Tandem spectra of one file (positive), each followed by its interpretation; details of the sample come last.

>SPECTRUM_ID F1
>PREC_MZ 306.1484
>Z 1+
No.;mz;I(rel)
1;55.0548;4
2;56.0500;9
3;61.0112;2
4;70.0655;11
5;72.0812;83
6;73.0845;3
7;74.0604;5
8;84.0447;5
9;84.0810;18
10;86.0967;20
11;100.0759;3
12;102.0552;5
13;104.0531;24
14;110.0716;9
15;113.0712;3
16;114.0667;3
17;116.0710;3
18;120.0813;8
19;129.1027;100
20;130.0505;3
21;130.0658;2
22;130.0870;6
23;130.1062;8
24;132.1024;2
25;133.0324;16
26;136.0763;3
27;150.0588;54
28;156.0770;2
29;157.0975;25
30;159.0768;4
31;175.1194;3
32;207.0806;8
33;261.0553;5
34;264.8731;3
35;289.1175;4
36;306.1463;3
Likely formula C12H23N3O4S ([M+H]+, ion C12H24N3O4S+). Class: Carboxylic acids and derivatives. RT 1.0 min.
Peak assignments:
- 306.1463: C12H24N3O4S+ precursor
- 207.0806: C7H15N2O3S+
- 157.0975: C7H13N2O2+
- 150.0588: C5H12NO2S+
- 133.0324: C5H9O2S+
- 130.0870: C6H12NO2+
- 129.1027: C6H13N2O+
- 120.0813: C8H10N+
- 110.0716: C5H8N3+
- 104.0531: C4H10NS+
- 102.0552: C4H8NO2+
- 86.0967: C5H12N+
- 84.0810: C5H10N+
- 84.0447: C4H6NO+
- 74.0604: C3H8NO+
- 72.0812: C4H10N+
- 70.0655: C4H8N+
- 56.0500: C3H6N+
Candidates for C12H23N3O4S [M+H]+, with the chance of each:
- 0.23 Val-Gly-Met, CSCCC(NC(=O)CNC(=O)C(N)C(C)C)C(=O)O
- 0.10 Gly-Val-Met, CSCCC(NC(=O)C(NC(=O)CN)C(C)C)C(=O)O
- 0.67 not listed

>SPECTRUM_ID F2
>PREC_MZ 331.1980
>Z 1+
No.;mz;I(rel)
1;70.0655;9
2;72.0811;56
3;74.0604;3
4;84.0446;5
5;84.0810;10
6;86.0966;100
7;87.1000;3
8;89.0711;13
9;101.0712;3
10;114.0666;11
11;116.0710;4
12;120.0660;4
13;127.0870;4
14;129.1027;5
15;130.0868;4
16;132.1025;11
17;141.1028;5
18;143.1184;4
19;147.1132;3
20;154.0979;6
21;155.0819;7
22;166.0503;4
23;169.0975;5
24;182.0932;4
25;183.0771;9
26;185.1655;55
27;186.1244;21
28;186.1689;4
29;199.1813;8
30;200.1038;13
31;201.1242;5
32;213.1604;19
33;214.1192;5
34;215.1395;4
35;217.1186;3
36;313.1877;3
Likely formula C14H26N4O5 ([M+H]+, ion C14H27N4O5+). RT 0.9 min.
Peak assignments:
- 215.1395: C10H19N2O3+
- 214.1192: C9H16N3O3+
- 213.1604: C11H21N2O2+
- 201.1242: C9H17N2O3+
- 200.1038: C8H14N3O3+
- 199.1813: C11H23N2O+
- 186.1244: C8H16N3O2+
- 185.1655: C10H21N2O+
- 183.0771: C8H11N2O3+
- 169.0975: C8H13N2O2+
- 155.0819: C7H11N2O2+
- 154.0979: C7H12N3O+
- 141.1028: C7H13N2O+
- 132.1025: C6H14NO2+
- 129.1027: C6H13N2O+
- 116.0710: C5H10NO2+
- 114.0666: C4H8N3O+
- 89.0711: C3H9N2O+
- 86.0966: C5H12N+
- 84.0810: C5H10N+
- 84.0446: C4H6NO+
- 72.0811: C4H10N+
- 70.0655: C4H8N+
Candidates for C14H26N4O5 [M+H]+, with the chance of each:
- 0.07 Ala-Gln-Ile, CCC(C)C(NC(=O)C(CCC(N)=O)NC(=O)C(C)N)C(=O)O
- 0.05 Ala-Gln-Leu, CC(C)CC(NC(=O)C(CCC(N)=O)NC(=O)C(C)N)C(=O)O
- 0.88 not listed

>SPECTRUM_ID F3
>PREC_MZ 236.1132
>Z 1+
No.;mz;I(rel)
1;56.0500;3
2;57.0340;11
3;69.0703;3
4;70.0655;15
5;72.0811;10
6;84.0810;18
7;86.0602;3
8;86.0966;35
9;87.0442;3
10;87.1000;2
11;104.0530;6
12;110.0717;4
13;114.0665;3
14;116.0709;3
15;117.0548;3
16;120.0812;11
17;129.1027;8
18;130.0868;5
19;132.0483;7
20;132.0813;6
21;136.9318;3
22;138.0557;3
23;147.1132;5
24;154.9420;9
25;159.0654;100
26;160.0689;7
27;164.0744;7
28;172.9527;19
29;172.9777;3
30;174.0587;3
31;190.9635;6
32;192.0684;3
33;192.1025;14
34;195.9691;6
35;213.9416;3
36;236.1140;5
Ion formula C9H18NO6+; adduct and structure open. RT 0.9 min.
Peak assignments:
- 236.1140: C9H18NO6+ precursor
- 159.0654: C7H11O4+
- 57.0340: C3H5O+

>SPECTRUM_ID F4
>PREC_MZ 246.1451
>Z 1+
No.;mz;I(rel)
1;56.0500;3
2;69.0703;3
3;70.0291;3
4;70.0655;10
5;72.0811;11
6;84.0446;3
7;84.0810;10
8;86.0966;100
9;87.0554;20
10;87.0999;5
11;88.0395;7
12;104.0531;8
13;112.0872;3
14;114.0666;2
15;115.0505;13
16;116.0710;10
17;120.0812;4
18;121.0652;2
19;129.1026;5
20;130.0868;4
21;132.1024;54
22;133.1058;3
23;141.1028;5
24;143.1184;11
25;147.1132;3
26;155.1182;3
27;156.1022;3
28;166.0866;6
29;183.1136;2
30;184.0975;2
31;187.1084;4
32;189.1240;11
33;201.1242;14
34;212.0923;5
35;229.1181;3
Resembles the [M+H]+ spectrum of aspartylleucine (CC(C)CC(NC(=O)C(N)CC(=O)O)C(=O)O, m/z 247.1288); the precursor differs by +HN -O. Likely C10H19N3O4, observed as [M+H]+. Probably O replaced by NH (such as acid to amide); the site is not known. The scaffold is a hypothesis. RT 0.8 min.
Peak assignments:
- 229.1181: C10H17N2O4+
- 201.1242: C9H17N2O3+
- 189.1240: C8H17N2O3+
- 187.1084: C8H15N2O3+
- 184.0975: C9H14NO3+
- 183.1136: C9H15N2O2+
- 166.0866: C9H12NO2+
- 156.1022: C8H14NO2+
- 155.1182: C8H15N2O+
- 143.1184: C7H15N2O+
- 141.1028: C7H13N2O+
- 132.1024: C6H14NO2+
- 129.1026: C6H13N2O+
- 120.0812: C8H10N+
- 116.0710: C5H10NO2+
- 115.0505: C4H7N2O2+
- 114.0666: C4H8N3O+
- 88.0395: C3H6NO2+
- 87.0554: C3H7N2O+
- 86.0966: C5H12N+
- 84.0810: C5H10N+
- 84.0446: C4H6NO+
- 72.0811: C4H10N+
- 70.0655: C4H8N+
- 70.0291: C3H4NO+
- 69.0703: C5H9+
- 56.0500: C3H6N+

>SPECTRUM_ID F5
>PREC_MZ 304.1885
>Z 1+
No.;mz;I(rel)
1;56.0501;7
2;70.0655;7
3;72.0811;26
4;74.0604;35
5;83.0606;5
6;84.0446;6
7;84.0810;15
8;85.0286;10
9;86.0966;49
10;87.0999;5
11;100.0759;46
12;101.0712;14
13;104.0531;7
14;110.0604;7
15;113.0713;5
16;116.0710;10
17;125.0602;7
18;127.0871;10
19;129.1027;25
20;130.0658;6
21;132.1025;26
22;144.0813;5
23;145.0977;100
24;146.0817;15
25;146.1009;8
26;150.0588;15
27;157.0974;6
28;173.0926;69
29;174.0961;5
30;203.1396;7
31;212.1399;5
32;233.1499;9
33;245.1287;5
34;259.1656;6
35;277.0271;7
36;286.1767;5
Likely formula C13H25N3O5 ([M+H]+, ion C13H26N3O5+). RT 1.0 min.
Peak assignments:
- 286.1767: C13H24N3O4+
- 259.1656: C12H23N2O4+
- 233.1499: C10H21N2O4+
- 212.1399: C10H18N3O2+
- 203.1396: C9H19N2O3+
- 173.0926: C7H13N2O3+
- 157.0974: C7H13N2O2+
- 146.0817: C6H12NO3+
- 145.0977: C6H13N2O2+
- 144.0813: C10H10N+
- 132.1025: C6H14NO2+
- 130.0658: C9H8N+
- 129.1027: C6H13N2O+
- 127.0871: C6H11N2O+
- 125.0602: C7H9O2+
- 116.0710: C5H10NO2+
- 113.0713: C5H9N2O+
- 110.0604: C6H8NO+
- 101.0712: C4H9N2O+
- 100.0759: C5H10NO+
- 86.0966: C5H12N+
- 85.0286: C4H5O2+
- 84.0810: C5H10N+
- 84.0446: C4H6NO+
- 83.0606: C4H7N2+
- 74.0604: C3H8NO+
- 72.0811: C4H10N+
- 70.0655: C4H8N+
- 56.0501: C3H6N+
Candidates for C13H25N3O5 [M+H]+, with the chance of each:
- 0.09 Thr-Ala-Ile, CCC(C)C(NC(=O)C(C)NC(=O)C(N)C(C)O)C(=O)O
- 0.05 Thr-Ala-Leu, CC(C)CC(NC(=O)C(C)NC(=O)C(N)C(C)O)C(=O)O
- 0.03 Ala-Thr-Ile, CCC(C)C(NC(=O)C(NC(=O)C(C)N)C(C)O)C(=O)O
- 0.83 not listed

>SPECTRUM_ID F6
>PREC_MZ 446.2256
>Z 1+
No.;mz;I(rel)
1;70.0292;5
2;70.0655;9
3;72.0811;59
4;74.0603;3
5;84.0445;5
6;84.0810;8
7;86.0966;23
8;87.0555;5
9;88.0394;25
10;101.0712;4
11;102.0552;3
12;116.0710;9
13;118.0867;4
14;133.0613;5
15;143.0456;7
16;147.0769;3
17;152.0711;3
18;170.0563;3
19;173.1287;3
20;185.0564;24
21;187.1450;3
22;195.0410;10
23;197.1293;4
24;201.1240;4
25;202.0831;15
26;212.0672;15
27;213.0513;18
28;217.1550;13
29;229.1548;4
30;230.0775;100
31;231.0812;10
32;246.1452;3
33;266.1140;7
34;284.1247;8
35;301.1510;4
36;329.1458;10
Likely formula C18H31N5O8 ([M+H]+, ion C18H32N5O8+). RT 1.1 min.
Peak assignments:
- 329.1458: C13H21N4O6+
- 301.1510: C12H21N4O5+
- 284.1247: C12H18N3O5+
- 266.1140: C12H16N3O4+
- 230.0775: C8H12N3O5+
- 217.1550: C10H21N2O3+
- 213.0513: C8H9N2O5+
- 212.0672: C8H10N3O4+
- 202.0831: C7H12N3O4+
- 195.0410: C8H7N2O4+
- 185.0564: C7H9N2O4+
- 143.0456: C5H7N2O3+
- 133.0613: C4H9N2O3+
- 118.0867: C5H12NO2+
- 116.0710: C5H10NO2+
- 88.0394: C3H6NO2+
- 87.0555: C3H7N2O+
- 86.0966: C5H12N+
- 84.0810: C5H10N+
- 84.0445: C4H6NO+
- 72.0811: C4H10N+
- 70.0655: C4H8N+
- 70.0292: C3H4NO+
Candidates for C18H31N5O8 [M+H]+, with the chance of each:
- 0.18 CC(C)C(NC(=O)C(NC(=O)C(CC(N)=O)NC(=O)C(N)CC(=O)O)C(C)C)C(=O)O (in silico)
- 0.82 not listed

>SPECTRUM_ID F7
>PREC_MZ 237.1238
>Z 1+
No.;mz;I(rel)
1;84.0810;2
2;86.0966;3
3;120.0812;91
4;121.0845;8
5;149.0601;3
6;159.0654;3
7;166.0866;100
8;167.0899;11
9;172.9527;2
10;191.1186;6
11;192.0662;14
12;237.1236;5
Likely formula C12H16N2O3 ([M+H]+, ion C12H17N2O3+). RT 1.0 min.
Peak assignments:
- 237.1236: C12H17N2O3+ precursor
- 192.0662: C10H10NO3+
- 191.1186: C11H15N2O+
- 166.0866: C9H12NO2+
- 120.0812: C8H10N+
Candidates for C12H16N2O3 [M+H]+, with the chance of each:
- 0.30 Ala-phe, CC(N)C(=O)NC(Cc1ccccc1)C(=O)O
- 0.70 not listed

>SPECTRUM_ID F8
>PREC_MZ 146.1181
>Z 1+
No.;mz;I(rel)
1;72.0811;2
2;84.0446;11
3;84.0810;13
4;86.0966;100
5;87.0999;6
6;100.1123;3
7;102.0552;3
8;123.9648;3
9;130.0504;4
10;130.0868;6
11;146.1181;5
Ion formula C7H16NO2+; adduct and structure open. RT 0.9 min.
Peak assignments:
- 146.1181: C7H16NO2+ precursor
- 130.0868: C6H12NO2+
- 86.0966: C5H12N+
- 84.0810: C5H10N+
- 84.0446: C4H6NO+

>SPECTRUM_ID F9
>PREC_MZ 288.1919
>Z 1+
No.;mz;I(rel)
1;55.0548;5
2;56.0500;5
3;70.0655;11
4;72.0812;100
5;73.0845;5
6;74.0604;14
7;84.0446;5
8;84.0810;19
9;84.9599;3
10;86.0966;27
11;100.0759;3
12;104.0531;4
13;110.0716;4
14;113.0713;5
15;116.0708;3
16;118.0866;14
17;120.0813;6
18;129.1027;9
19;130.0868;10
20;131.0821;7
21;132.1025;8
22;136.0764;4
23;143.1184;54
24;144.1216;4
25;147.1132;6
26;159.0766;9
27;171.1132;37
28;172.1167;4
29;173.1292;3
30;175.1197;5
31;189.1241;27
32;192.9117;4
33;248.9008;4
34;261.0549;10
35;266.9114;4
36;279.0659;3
Likely formula C13H25N3O4 ([M+H]+, ion C13H26N3O4+). RT 1.1 min.
Peak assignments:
- 189.1241: C8H17N2O3+
- 171.1132: C8H15N2O2+
- 159.0766: C6H11N2O3+
- 147.1132: C6H15N2O2+
- 143.1184: C7H15N2O+
- 132.1025: C6H14NO2+
- 131.0821: C5H11N2O2+
- 130.0868: C6H12NO2+
- 129.1027: C6H13N2O+
- 120.0813: C8H10N+
- 118.0866: C5H12NO2+
- 113.0713: C5H9N2O+
- 86.0966: C5H12N+
- 84.0810: C5H10N+
- 84.0446: C4H6NO+
- 74.0604: C3H8NO+
- 72.0812: C4H10N+
- 70.0655: C4H8N+
- 56.0500: C3H6N+
- 55.0548: C4H7+
Candidates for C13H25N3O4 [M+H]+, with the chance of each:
- 0.35 Ala-Val-Val, CC(N)C(=O)NC(C(=O)NC(C(=O)O)C(C)C)C(C)C
- 0.04 Val-Ala-Val, CC(NC(=O)C(N)C(C)C)C(=O)NC(C(=O)O)C(C)C
- 0.61 not listed

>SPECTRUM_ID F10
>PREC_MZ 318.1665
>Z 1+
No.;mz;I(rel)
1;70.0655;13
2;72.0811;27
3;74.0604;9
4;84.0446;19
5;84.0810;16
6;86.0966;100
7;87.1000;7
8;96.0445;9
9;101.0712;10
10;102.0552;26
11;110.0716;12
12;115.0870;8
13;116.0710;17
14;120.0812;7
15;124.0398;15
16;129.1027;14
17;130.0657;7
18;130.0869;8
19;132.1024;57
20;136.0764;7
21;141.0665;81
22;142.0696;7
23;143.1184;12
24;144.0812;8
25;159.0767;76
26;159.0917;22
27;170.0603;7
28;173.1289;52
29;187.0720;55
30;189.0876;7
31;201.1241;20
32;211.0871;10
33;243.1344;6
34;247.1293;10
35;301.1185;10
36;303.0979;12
Likely formula C13H23N3O6 ([M+H]+, ion C13H24N3O6+). RT 0.9 min.
Peak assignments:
- 247.1293: C10H19N2O5+
- 243.1344: C11H19N2O4+
- 201.1241: C9H17N2O3+
- 189.0876: C7H13N2O4+
- 187.0720: C7H11N2O4+
- 173.1289: C8H17N2O2+
- 170.0603: C11H8NO+
- 159.0917: C10H11N2+
- 159.0767: C6H11N2O3+
- 144.0812: C10H10N+
- 143.1184: C7H15N2O+
- 141.0665: C6H9N2O2+
- 136.0764: C8H10NO+
- 132.1024: C6H14NO2+
- 130.0869: C6H12NO2+
- 130.0657: C9H8N+
- 129.1027: C6H13N2O+
- 124.0398: C6H6NO2+
- 120.0812: C8H10N+
- 116.0710: C5H10NO2+
- 115.0870: C5H11N2O+
- 110.0716: C5H8N3+
- 102.0552: C4H8NO2+
- 101.0712: C4H9N2O+
- 96.0445: C5H6NO+
- 86.0966: C5H12N+
- 84.0810: C5H10N+
- 84.0446: C4H6NO+
- 74.0604: C3H8NO+
- 72.0811: C4H10N+
- 70.0655: C4H8N+

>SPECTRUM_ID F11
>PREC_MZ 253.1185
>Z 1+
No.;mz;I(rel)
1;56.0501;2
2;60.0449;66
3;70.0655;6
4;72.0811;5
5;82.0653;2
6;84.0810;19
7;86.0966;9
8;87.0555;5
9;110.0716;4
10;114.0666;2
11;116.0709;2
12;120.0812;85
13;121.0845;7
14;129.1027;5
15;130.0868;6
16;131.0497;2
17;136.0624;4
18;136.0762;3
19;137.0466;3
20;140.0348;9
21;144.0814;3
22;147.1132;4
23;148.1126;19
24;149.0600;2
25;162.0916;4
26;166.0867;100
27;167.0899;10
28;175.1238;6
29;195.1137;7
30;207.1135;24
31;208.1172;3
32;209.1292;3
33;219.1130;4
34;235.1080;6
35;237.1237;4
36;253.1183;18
[M+H]+, C12H16N2O4, C(N)(CO)C(=O)NC(Cc1ccccc1)C(=O)O, Ser-phe [level 2] No standard was run, so an isomer is possible. RT 0.8 min.
Peak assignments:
- 253.1183: C12H17N2O4+ precursor
- 235.1080: C12H15N2O3+
- 207.1135: C11H15N2O2+
- 195.1137: C10H15N2O2+
- 166.0867: C9H12NO2+ (*NC(Cc1ccccc1)C(=O)O)
- 162.0916: C10H12NO+
- 149.0600: C9H9O2+ (*C(Cc1ccccc1)C(=O)O)
- 144.0814: C10H10N+
- 136.0762: C8H10NO+
- 131.0497: C9H7O+
- 130.0868: C6H12NO2+
- 129.1027: C6H13N2O+
- 120.0812: C8H10N+ phenylalanine immonium
- 87.0555: C3H7N2O+
- 86.0966: C5H12N+
- 84.0810: C5H10N+
- 72.0811: C4H10N+
- 70.0655: C4H8N+
- 60.0449: C2H6NO+
- 56.0501: C3H6N+

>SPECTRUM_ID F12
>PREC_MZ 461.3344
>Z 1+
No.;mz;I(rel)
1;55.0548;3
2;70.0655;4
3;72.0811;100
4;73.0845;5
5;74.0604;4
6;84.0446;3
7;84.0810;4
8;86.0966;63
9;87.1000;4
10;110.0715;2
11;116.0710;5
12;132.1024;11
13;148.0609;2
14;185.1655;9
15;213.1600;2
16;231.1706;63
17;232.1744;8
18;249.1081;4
Ion formula C22H45N4O6+; adduct and structure open. RT 0.9 min.
Peak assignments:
- 231.1706: C11H23N2O3+
- 185.1655: C10H21N2O+
- 132.1024: C6H14NO2+
- 116.0710: C5H10NO2+
- 86.0966: C5H12N+
- 84.0810: C5H10N+
- 74.0604: C3H8NO+
- 72.0811: C4H10N+
- 70.0655: C4H8N+

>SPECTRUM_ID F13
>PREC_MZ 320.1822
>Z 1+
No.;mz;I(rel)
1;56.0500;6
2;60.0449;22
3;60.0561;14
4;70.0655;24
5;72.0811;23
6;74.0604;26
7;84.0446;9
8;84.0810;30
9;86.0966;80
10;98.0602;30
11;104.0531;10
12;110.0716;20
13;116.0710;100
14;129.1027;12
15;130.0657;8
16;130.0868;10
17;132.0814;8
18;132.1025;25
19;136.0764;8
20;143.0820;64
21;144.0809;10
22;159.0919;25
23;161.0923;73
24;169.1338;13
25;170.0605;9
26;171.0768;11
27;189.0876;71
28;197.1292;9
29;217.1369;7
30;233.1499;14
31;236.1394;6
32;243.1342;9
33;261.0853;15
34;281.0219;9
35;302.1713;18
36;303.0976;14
Likely formula C13H25N3O6 ([M+H]+, ion C13H26N3O6+). Class: Carboxylic acids and derivatives. RT 0.8 min.
Peak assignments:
- 302.1713: C13H24N3O5+
- 243.1342: C11H19N2O4+
- 236.1394: C12H18N3O2+
- 233.1499: C10H21N2O4+
- 197.1292: C10H17N2O2+
- 189.0876: C7H13N2O4+
- 171.0768: C7H11N2O3+
- 170.0605: C11H8NO+
- 169.1338: C9H17N2O+
- 161.0923: C6H13N2O3+
- 159.0919: C10H11N2+
- 144.0809: C10H10N+
- 143.0820: C6H11N2O2+
- 136.0764: C8H10NO+
- 132.1025: C6H14NO2+
- 132.0814: C9H10N+
- 130.0868: C6H12NO2+
- 130.0657: C9H8N+
- 129.1027: C6H13N2O+
- 116.0710: C5H10NO2+
- 110.0716: C5H8N3+
- 98.0602: C5H8NO+
- 86.0966: C5H12N+
- 84.0810: C5H10N+
- 84.0446: C4H6NO+
- 74.0604: C3H8NO+
- 72.0811: C4H10N+
- 70.0655: C4H8N+
- 60.0449: C2H6NO+
- 56.0500: C3H6N+
Candidates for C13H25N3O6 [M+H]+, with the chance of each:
- 0.11 Ser-Thr-Ile, CCC(C)C(NC(=O)C(NC(=O)C(N)CO)C(C)O)C(=O)O
- 0.09 Ser-Thr-Leu, CC(C)CC(NC(=O)C(NC(=O)C(N)CO)C(C)O)C(=O)O
- 0.80 not listed

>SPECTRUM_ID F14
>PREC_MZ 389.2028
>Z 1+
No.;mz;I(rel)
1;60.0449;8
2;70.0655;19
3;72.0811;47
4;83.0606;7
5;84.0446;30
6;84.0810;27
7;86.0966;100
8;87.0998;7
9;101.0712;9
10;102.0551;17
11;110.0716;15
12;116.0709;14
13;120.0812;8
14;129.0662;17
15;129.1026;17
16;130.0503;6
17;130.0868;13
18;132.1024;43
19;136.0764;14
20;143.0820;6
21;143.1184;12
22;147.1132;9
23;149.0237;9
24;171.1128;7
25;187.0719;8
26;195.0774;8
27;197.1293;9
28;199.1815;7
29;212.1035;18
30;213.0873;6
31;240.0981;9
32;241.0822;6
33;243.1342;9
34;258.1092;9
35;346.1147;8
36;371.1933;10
Likely formula C16H28N4O7 ([M+H]+, ion C16H29N4O7+). RT 1.1 min.
Peak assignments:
- 371.1933: C16H27N4O6+
- 258.1092: C10H16N3O5+
- 243.1342: C11H19N2O4+
- 241.0822: C10H13N2O5+
- 240.0981: C10H14N3O4+
- 213.0873: C9H13N2O4+
- 212.1035: C9H14N3O3+
- 199.1815: C11H23N2O+
- 197.1293: C10H17N2O2+
- 195.0774: C9H11N2O3+
- 187.0719: C7H11N2O4+
- 171.1128: C8H15N2O2+
- 149.0237: C8H5O3+
- 147.1132: C6H15N2O2+
- 143.1184: C7H15N2O+
- 143.0820: C6H11N2O2+
- 136.0764: C8H10NO+
- 132.1024: C6H14NO2+
- 130.0868: C6H12NO2+
- 130.0503: C5H8NO3+
- 129.1026: C6H13N2O+
- 129.0662: C5H9N2O2+
- 120.0812: C8H10N+
- 116.0709: C5H10NO2+
- 110.0716: C5H8N3+
- 102.0551: C4H8NO2+
- 101.0712: C4H9N2O+
- 86.0966: C5H12N+
- 84.0810: C5H10N+
- 84.0446: C4H6NO+
- 83.0606: C4H7N2+
- 72.0811: C4H10N+
- 70.0655: C4H8N+
- 60.0449: C2H6NO+
Candidates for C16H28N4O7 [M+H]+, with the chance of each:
- 0.06 Gln-Glu-Ile, CCC(C)C(NC(=O)C(CCC(=O)O)NC(=O)C(N)CCC(N)=O)C(=O)O
- 0.04 Glu-Gln-Ile, CCC(C)C(NC(=O)C(CCC(N)=O)NC(=O)C(N)CCC(=O)O)C(=O)O
- 0.90 not listed

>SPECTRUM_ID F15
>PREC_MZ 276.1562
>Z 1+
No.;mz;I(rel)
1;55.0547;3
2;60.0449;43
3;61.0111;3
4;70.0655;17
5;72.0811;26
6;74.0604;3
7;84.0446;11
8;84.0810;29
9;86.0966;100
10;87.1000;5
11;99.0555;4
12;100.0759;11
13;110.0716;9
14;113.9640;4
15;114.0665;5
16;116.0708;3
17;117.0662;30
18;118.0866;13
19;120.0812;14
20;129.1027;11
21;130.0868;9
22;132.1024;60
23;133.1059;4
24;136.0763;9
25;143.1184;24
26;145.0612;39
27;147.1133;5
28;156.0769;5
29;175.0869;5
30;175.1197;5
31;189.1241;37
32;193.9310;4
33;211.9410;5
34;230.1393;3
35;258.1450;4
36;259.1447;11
Likely formula C11H21N3O5 ([M+H]+, ion C11H22N3O5+). RT 0.8 min.
Peak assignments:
- 258.1450: C11H20N3O4+
- 189.1241: C8H17N2O3+
- 175.0869: C10H11N2O+
- 156.0769: C6H10N3O2+
- 147.1133: C6H15N2O2+
- 145.0612: C5H9N2O3+
- 143.1184: C7H15N2O+
- 136.0763: C8H10NO+
- 132.1024: C6H14NO2+
- 130.0868: C6H12NO2+
- 129.1027: C6H13N2O+
- 120.0812: C8H10N+
- 118.0866: C5H12NO2+
- 117.0662: C4H9N2O2+
- 114.0665: C4H8N3O+
- 110.0716: C5H8N3+
- 100.0759: C5H10NO+
- 99.0555: C4H7N2O+
- 86.0966: C5H12N+
- 84.0810: C5H10N+
- 84.0446: C4H6NO+
- 72.0811: C4H10N+
- 70.0655: C4H8N+
- 60.0449: C2H6NO+
Candidates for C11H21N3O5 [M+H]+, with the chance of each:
- 0.11 Ser-Gly-Ile, CCC(C)C(NC(=O)CNC(=O)C(N)CO)C(=O)O
- 0.89 not listed

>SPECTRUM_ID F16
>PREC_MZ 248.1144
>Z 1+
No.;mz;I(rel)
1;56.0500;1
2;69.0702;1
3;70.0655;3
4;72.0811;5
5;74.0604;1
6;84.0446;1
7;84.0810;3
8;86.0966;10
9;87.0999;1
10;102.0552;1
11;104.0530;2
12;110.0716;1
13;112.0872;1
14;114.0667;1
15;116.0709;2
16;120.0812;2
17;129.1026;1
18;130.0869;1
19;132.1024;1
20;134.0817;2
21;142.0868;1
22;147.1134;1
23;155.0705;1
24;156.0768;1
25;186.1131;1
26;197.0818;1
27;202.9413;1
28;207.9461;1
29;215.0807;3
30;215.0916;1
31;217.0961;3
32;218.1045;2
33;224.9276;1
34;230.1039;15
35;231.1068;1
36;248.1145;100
Likely formula C11H13N5O2 ([M+H]+, ion C11H14N5O2+). RT 0.8 min.
Peak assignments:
- 248.1145: C11H14N5O2+ precursor
- 230.1039: C11H12N5O+
- 218.1045: C10H12N5O+
- 217.0961: C10H11N5O+•
- 215.0807: C10H9N5O+•
- 156.0768: C6H10N3O2+
- 120.0812: C8H10N+
- 116.0709: C5H10NO2+
- 114.0667: C4H8N3O+
- 112.0872: C5H10N3+
- 110.0716: C5H8N3+
- 102.0552: C4H8NO2+
- 84.0810: C5H10N+
- 84.0446: C4H6NO+
- 74.0604: C3H8NO+
- 72.0811: C4H10N+
- 70.0655: C4H8N+
- 69.0702: C5H9+
- 56.0500: C3H6N+

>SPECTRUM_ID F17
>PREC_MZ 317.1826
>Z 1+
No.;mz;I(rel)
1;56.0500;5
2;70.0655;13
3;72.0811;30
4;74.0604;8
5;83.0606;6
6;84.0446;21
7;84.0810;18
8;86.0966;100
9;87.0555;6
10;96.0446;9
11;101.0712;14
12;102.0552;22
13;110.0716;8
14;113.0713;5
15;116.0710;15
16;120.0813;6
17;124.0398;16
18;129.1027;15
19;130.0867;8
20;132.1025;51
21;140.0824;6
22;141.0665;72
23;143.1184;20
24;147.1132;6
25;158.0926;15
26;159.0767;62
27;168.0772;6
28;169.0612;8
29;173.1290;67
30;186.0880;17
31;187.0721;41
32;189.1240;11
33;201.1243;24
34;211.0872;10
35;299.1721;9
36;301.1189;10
Likely formula C13H24N4O5 ([M+H]+, ion C13H25N4O5+). RT 0.9 min.
Peak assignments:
- 299.1721: C13H23N4O4+
- 201.1243: C9H17N2O3+
- 189.1240: C8H17N2O3+
- 187.0721: C7H11N2O4+
- 186.0880: C7H12N3O3+
- 173.1290: C8H17N2O2+
- 169.0612: C7H9N2O3+
- 168.0772: C7H10N3O2+
- 159.0767: C6H11N2O3+
- 158.0926: C6H12N3O2+
- 147.1132: C6H15N2O2+
- 143.1184: C7H15N2O+
- 141.0665: C6H9N2O2+
- 140.0824: C6H10N3O+
- 132.1025: C6H14NO2+
- 130.0867: C6H12NO2+
- 129.1027: C6H13N2O+
- 124.0398: C6H6NO2+
- 120.0813: C8H10N+
- 116.0710: C5H10NO2+
- 113.0713: C5H9N2O+
- 110.0716: C5H8N3+
- 102.0552: C4H8NO2+
- 101.0712: C4H9N2O+
- 96.0446: C5H6NO+
- 87.0555: C3H7N2O+
- 86.0966: C5H12N+
- 84.0810: C5H10N+
- 84.0446: C4H6NO+
- 83.0606: C4H7N2+
- 74.0604: C3H8NO+
- 72.0811: C4H10N+
- 70.0655: C4H8N+
- 56.0500: C3H6N+
Candidates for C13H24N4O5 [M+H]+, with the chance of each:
- 0.05 Gln-Gly-Leu, CC(C)CC(NC(=O)CNC(=O)C(N)CCC(N)=O)C(=O)O
- 0.05 Gln-Gly-Ile, CCC(C)C(NC(=O)CNC(=O)C(N)CCC(N)=O)C(=O)O
- 0.90 not listed

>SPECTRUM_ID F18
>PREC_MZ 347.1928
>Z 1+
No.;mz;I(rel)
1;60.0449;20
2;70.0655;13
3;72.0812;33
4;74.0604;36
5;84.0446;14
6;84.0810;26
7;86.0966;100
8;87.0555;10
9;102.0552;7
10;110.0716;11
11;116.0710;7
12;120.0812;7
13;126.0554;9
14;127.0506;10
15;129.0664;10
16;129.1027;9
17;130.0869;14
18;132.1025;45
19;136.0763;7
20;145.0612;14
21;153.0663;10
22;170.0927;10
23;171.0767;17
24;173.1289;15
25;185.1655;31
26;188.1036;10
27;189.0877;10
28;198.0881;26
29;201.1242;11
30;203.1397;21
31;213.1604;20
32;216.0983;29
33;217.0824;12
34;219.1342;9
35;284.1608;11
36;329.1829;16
Likely formula C14H26N4O6 ([M+H]+, ion C14H27N4O6+). RT 0.8 min.
Peak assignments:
- 329.1829: C14H25N4O5+
- 284.1608: C13H22N3O4+
- 219.1342: C9H19N2O4+
- 217.0824: C8H13N2O5+
- 216.0983: C8H14N3O4+
- 213.1604: C11H21N2O2+
- 203.1397: C9H19N2O3+
- 201.1242: C9H17N2O3+
- 198.0881: C8H12N3O3+
- 189.0877: C7H13N2O4+
- 188.1036: C7H14N3O3+
- 185.1655: C10H21N2O+
- 173.1289: C8H17N2O2+
- 171.0767: C7H11N2O3+
- 170.0927: C7H12N3O2+
- 153.0663: C7H9N2O2+
- 145.0612: C5H9N2O3+
- 136.0763: C8H10NO+
- 132.1025: C6H14NO2+
- 130.0869: C6H12NO2+
- 129.1027: C6H13N2O+
- 129.0664: C5H9N2O2+
- 127.0506: C5H7N2O2+
- 126.0554: C6H8NO2+
- 120.0812: C8H10N+
- 116.0710: C5H10NO2+
- 110.0716: C5H8N3+
- 102.0552: C4H8NO2+
- 87.0555: C3H7N2O+
- 86.0966: C5H12N+
- 84.0810: C5H10N+
- 84.0446: C4H6NO+
- 74.0604: C3H8NO+
- 72.0812: C4H10N+
- 70.0655: C4H8N+
- 60.0449: C2H6NO+

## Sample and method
Sample origin: Mus musculus
Instrument: Q-Exactive
Sample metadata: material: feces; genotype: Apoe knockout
Study: ApoEKO IHC mousegut
